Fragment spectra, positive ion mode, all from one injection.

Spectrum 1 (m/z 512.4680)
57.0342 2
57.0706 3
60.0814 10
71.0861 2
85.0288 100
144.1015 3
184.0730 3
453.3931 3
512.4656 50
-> [M+H]+ of CAR 24:0, C31H61NO4 (rule-based lipid annotation). Branching and the place of the chain on the backbone are not determined. RT 8.4 min.
Annotated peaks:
60.0814 C3H10N+
85.0288 C4H5O2+
512.4656 precursor

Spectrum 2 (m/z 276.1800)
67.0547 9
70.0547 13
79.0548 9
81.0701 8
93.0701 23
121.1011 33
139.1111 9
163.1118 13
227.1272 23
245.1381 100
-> Composition C13H26NO5+; not identified further. RT 5.1 min.
Annotated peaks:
67.0547 C5H7+
79.0548 C6H7+
81.0701 C6H9+
93.0701 C7H9+
121.1011 C9H13+
139.1111 C9H15O+
163.1118 C11H15O+
227.1272 C12H19O4+
245.1381 C12H21O5+

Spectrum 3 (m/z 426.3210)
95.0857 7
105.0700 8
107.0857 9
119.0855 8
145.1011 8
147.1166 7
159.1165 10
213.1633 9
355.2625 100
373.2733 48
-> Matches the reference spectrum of cholic acid. Formula C24H40O5, ion [M+NH4]+, structure CC(CCC(=O)O)C1CCC2C3C(O)CC4CC(O)CCC4(C)C3CC(O)C12C. (Lipids and lipid-like molecules / Steroids and steroid derivatives). RT 5.6 min.
Annotated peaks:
95.0857 C7H11+
105.0700 C8H9+
107.0857 C8H11+
119.0855 C9H11+
145.1011 C11H13+
147.1166 C11H15+
159.1165 C12H15+
213.1633 C16H21+
355.2625 C24H35O2+
373.2733 C24H37O3+

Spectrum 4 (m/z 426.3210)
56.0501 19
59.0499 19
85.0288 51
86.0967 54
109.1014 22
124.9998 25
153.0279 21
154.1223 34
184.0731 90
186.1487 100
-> [M+H]+ of CAR 17:2;O, C24H43NO5 (rule-based lipid annotation). RT 6.8 min.
Annotated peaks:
56.0501 C3H6N+
59.0499 C3H7O+
85.0288 C4H5O2+
86.0967 C5H12N+
109.1014 C8H13+
154.1223 C9H16NO+
186.1487 C10H20NO2+

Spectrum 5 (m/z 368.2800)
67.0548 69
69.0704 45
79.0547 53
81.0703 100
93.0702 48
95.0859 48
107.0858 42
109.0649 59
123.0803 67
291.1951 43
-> Composition C21H38NO4+; not identified further. RT 5.4 min.
Annotated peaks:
67.0548 C5H7+
69.0704 C5H9+
79.0547 C6H7+
81.0703 C6H9+
93.0702 C7H9+
95.0859 C7H11+
107.0858 C8H11+
109.0649 C7H9O+
123.0803 C8H11O+
291.1951 C18H27O3+

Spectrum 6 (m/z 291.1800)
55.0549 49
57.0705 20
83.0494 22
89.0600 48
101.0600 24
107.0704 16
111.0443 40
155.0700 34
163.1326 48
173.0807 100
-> Likely formula C14H26O6 ([M+H]+, ion C14H27O6+). RT 4.9 min.
Candidates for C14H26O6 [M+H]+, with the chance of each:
0.46 6-[2-(2-butoxyethoxy)ethoxy]-6-oxohexanoic acid, CCCCOCCOCCOC(=O)CCCCC(=O)O
0.54 something else
Annotated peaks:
55.0549 C4H7+
57.0705 C4H9+
83.0494 C5H7O+
89.0600 C4H9O2+
101.0600 C5H9O2+
107.0704 C4H11O3+
111.0443 C6H7O2+
155.0700 C8H11O3+
163.1326 C8H19O3+
173.0807 C8H13O4+

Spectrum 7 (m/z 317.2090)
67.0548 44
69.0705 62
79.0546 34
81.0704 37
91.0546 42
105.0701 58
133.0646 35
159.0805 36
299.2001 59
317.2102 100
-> Composition C20H29O3+; not identified further. RT 5.8 min.
Annotated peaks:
67.0548 C5H7+
69.0705 C5H9+
79.0546 C6H7+
81.0704 C6H9+
91.0546 C7H7+
105.0701 C8H9+
133.0646 C9H9O+
159.0805 C11H11O+
299.2001 C20H27O2+
317.2102 precursor

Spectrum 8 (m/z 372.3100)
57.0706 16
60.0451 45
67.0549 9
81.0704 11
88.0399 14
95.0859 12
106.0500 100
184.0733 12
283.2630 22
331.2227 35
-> Composition C21H42NO4+; not identified further. Class: Carboxylic acids and derivatives. RT 8.0 min.
Annotated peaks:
57.0706 C4H9+
60.0451 C2H6NO+
67.0549 C5H7+
81.0704 C6H9+
88.0399 C3H6NO2+
95.0859 C7H11+
106.0500 C3H8NO3+
283.2630 C18H35O2+

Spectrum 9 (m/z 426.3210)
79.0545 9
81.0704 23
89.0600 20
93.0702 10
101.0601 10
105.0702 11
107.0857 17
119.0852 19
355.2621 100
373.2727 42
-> C24H40O5, [M+NH4]+: cholic acid or an isomer (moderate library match). CC(CCC(=O)O)C1CCC2C3C(O)CC4CC(O)CCC4(C)C3CC(O)C12C. Compound class: Lipids and lipid-like molecules / Steroids and steroid derivatives. RT 5.1 min.
Annotated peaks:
79.0545 C6H7+
81.0704 C6H9+
93.0702 C7H9+
101.0601 C5H9O2+
105.0702 C8H9+
107.0857 C8H11+
119.0852 C9H11+
355.2621 C24H35O2+
373.2727 C24H37O3+

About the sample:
Organism or sample type: Papio
Mass spectrometer: Q Exactive
Preparation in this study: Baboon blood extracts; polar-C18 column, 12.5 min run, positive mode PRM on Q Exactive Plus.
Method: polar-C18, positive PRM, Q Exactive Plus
Material: blood
Project: Massive UTEP BB Pos PRM 04192019
MassIVE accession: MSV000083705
